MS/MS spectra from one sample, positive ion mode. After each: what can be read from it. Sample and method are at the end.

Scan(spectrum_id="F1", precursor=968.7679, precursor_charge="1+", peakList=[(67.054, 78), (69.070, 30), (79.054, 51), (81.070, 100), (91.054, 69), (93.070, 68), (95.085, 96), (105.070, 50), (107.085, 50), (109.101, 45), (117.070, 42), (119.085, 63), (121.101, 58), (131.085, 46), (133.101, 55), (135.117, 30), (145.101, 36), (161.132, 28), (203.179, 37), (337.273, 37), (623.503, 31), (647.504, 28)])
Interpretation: The ion is C63H102NO6+. Likely class: Glycerolipids. Observed at 1400 s. CE 27.5.
Peak formulas, by exact mass: m/z 647.504 C43H67O4+; m/z 623.503 C41H67O4+; m/z 337.273 C21H37O3+; m/z 203.179 C15H23+; m/z 161.132 C12H17+; m/z 145.101 C11H13+; m/z 135.117 C10H15+; m/z 133.101 C10H13+; m/z 131.085 C10H11+; m/z 121.101 C9H13+; m/z 119.085 C9H11+; m/z 117.070 C9H9+; m/z 109.101 C8H13+; m/z 107.085 C8H11+; m/z 105.070 C8H9+; m/z 95.085 C7H11+; m/z 93.070 C7H9+; m/z 91.054 C7H7+; m/z 81.070 C6H9+; m/z 79.054 C6H7+; m/z 69.070 C5H9+; m/z 67.054 C5H7+

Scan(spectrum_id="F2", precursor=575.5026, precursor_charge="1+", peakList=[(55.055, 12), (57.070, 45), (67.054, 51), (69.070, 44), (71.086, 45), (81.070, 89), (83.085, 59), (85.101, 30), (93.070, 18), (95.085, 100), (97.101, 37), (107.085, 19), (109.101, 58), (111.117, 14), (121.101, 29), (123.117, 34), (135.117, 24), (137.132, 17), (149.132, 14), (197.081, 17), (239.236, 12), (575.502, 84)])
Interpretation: The ion is C37H67O4+. Observed at 1400 s. CE 27.5.
Peak formulas, by exact mass: m/z 575.502 C37H67O4+ precursor; m/z 239.236 C16H31O+; m/z 197.081 C10H13O4+; m/z 149.132 C11H17+; m/z 137.132 C10H17+; m/z 135.117 C10H15+; m/z 123.117 C9H15+; m/z 121.101 C9H13+; m/z 111.117 C8H15+; m/z 109.101 C8H13+; m/z 107.085 C8H11+; m/z 97.101 C7H13+; m/z 95.085 C7H11+; m/z 93.070 C7H9+; m/z 85.101 C6H13+; m/z 83.085 C6H11+; m/z 81.070 C6H9+; m/z 71.086 C5H11+; m/z 69.070 C5H9+; m/z 67.054 C5H7+; m/z 57.070 C4H9+; m/z 55.055 C4H7+

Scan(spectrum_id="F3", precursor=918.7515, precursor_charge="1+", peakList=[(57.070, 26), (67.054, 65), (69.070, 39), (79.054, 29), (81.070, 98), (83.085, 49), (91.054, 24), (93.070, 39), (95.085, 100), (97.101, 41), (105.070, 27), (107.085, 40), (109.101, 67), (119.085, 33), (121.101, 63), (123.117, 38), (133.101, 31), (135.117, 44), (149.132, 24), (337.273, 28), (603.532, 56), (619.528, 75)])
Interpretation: Ion formula probably C59H100NO6+. Observed at 1400 s. CE 27.5.
Peak formulas, by exact mass: m/z 619.528 C39H71O5+; m/z 603.532 C39H71O4+; m/z 337.273 C21H37O3+; m/z 149.132 C11H17+; m/z 135.117 C10H15+; m/z 133.101 C10H13+; m/z 123.117 C9H15+; m/z 121.101 C9H13+; m/z 119.085 C9H11+; m/z 109.101 C8H13+; m/z 107.085 C8H11+; m/z 105.070 C8H9+; m/z 97.101 C7H13+; m/z 95.085 C7H11+; m/z 93.070 C7H9+; m/z 91.054 C7H7+; m/z 83.085 C6H11+; m/z 81.070 C6H9+; m/z 79.054 C6H7+; m/z 69.070 C5H9+; m/z 67.054 C5H7+; m/z 57.070 C4H9+

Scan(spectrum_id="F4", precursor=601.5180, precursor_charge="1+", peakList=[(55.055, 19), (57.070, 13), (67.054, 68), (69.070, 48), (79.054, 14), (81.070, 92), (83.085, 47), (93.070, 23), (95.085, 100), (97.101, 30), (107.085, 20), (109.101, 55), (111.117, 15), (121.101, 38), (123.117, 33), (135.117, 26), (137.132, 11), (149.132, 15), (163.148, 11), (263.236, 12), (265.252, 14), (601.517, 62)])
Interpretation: The ion is C39H69O4+. Likely class: Glycerolipids. Observed at 1401 s. CE 27.5.
Peak formulas, by exact mass: m/z 601.517 C39H69O4+ precursor; m/z 265.252 C18H33O+; m/z 263.236 C18H31O+; m/z 163.148 C12H19+; m/z 149.132 C11H17+; m/z 137.132 C10H17+; m/z 135.117 C10H15+; m/z 123.117 C9H15+; m/z 121.101 C9H13+; m/z 111.117 C8H15+; m/z 109.101 C8H13+; m/z 107.085 C8H11+; m/z 97.101 C7H13+; m/z 95.085 C7H11+; m/z 93.070 C7H9+; m/z 83.085 C6H11+; m/z 81.070 C6H9+; m/z 79.054 C6H7+; m/z 69.070 C5H9+; m/z 67.054 C5H7+; m/z 57.070 C4H9+; m/z 55.055 C4H7+

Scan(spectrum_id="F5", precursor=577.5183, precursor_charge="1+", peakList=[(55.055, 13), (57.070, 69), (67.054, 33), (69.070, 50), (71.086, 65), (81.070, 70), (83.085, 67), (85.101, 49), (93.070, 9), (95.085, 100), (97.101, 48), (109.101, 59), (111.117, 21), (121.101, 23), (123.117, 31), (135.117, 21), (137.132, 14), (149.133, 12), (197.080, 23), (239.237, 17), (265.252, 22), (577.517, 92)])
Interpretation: The ion is C37H69O4+. Likely class: Glycerolipids. Observed at 1401 s. CE 27.5.
Peak formulas, by exact mass: m/z 577.517 C37H69O4+ precursor; m/z 265.252 C18H33O+; m/z 239.237 C16H31O+; m/z 197.080 C10H13O4+; m/z 149.133 C11H17+; m/z 137.132 C10H17+; m/z 135.117 C10H15+; m/z 123.117 C9H15+; m/z 121.101 C9H13+; m/z 111.117 C8H15+; m/z 109.101 C8H13+; m/z 97.101 C7H13+; m/z 95.085 C7H11+; m/z 93.070 C7H9+; m/z 85.101 C6H13+; m/z 83.085 C6H11+; m/z 81.070 C6H9+; m/z 71.086 C5H11+; m/z 69.070 C5H9+; m/z 67.054 C5H7+; m/z 57.070 C4H9+; m/z 55.055 C4H7+

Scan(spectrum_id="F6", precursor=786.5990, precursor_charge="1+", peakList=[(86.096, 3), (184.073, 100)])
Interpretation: The ion is C44H85NO8P+. Likely class: Glycerophospholipids. Observed at 1402 s. CE 27.5.

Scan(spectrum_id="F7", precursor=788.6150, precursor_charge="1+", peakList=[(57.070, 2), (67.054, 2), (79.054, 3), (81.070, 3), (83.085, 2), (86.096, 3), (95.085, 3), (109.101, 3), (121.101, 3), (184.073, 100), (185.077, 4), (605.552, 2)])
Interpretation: Fragments are those of a phosphatidylcholine. Mass fits PC 36:1, C44H86NO8P, as [M+H]+. Observed at 1402 s. CE 27.5.

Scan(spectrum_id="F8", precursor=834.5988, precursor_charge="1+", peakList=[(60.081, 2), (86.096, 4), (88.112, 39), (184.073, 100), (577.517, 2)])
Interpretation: [M+H]+ of PC 40:6, C48H84NO8P (rule-based lipid annotation). Observed at 1402 s. CE 27.5.
Peak formulas, by exact mass: m/z 88.112 C5H14N+; m/z 86.096 C5H12N+

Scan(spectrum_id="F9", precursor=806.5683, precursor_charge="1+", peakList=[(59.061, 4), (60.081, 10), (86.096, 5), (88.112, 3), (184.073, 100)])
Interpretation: phosphatidylcholine; PC 38:6; C46H80NO8P; [M+H]+. Sum composition; the individual chains are not resolved. Observed at 1403 s. CE 27.5.
Peak formulas, by exact mass: m/z 86.096 C5H12N+; m/z 60.081 C3H10N+

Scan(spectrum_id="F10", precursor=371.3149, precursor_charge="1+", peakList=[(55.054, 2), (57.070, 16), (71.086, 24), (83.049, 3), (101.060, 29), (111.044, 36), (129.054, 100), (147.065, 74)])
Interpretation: Neutral formula C22H42O4 ([M+H]+); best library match Di(2-ethylhexyl) adipate, SMILES C(CC)(CCCC)COC(=O)CCCCC(=O)OCC(CC)CCCC. (Lipids and lipid-like molecules > Fatty Acyls). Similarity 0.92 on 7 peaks. Observed at 1407 s. CE 27.5.
Peak formulas, by exact mass: m/z 147.065 C6H11O4+; m/z 129.054 C6H9O3+; m/z 111.044 C6H7O2+; m/z 101.060 C5H9O2+; m/z 71.086 C5H11+; m/z 57.070 C4H9+ (piece *CCCC); m/z 55.054 C4H7+

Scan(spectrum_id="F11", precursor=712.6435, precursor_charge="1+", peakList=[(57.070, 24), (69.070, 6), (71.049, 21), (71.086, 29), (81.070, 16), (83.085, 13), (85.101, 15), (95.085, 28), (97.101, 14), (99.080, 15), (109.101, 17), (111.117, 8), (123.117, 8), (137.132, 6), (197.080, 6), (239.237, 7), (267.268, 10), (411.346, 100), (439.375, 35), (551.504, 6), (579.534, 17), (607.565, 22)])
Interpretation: triacylglycerol; TG 40:0; C43H82O6; [M+NH4]+. Observed at 1409 s. CE 27.5.
Peak formulas, by exact mass: m/z 607.565 C39H75O4+ (C4H11NO2 lost); m/z 579.534 C37H71O4+ (C6H15NO2 lost); m/z 551.504 C35H67O4+ (C8H19NO2 lost); m/z 411.346 C25H47O4+; m/z 267.268 C18H35O+; m/z 239.237 C16H31O+; m/z 197.080 C10H13O4+; m/z 137.132 C10H17+; m/z 123.117 C9H15+; m/z 111.117 C8H15+; m/z 109.101 C8H13+; m/z 99.080 C6H11O+; m/z 97.101 C7H13+; m/z 95.085 C7H11+; m/z 85.101 C6H13+; m/z 83.085 C6H11+; m/z 81.070 C6H9+; m/z 71.086 C5H11+; m/z 71.049 C4H7O+; m/z 69.070 C5H9+; m/z 57.070 C4H9+

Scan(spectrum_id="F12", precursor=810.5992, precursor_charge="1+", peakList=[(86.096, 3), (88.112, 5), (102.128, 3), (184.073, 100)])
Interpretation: Lipid: PC 38:4 (C46H84NO8P, [M+H]+). Observed at 1409 s. CE 27.5.
Peak formulas, by exact mass: m/z 88.112 C5H14N+

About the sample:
Mass spectrometer: Thermo Q Exactive Orbitrap
Method: positive mode
Run type: pooled QC
Sample metadata: treatment: Control Diet; sample source: Heart; chromatography: Reversed phase; Imtakt Cadenza CD-C18 (150 x 2.1mm, 3um); genotype: WT
Dataset: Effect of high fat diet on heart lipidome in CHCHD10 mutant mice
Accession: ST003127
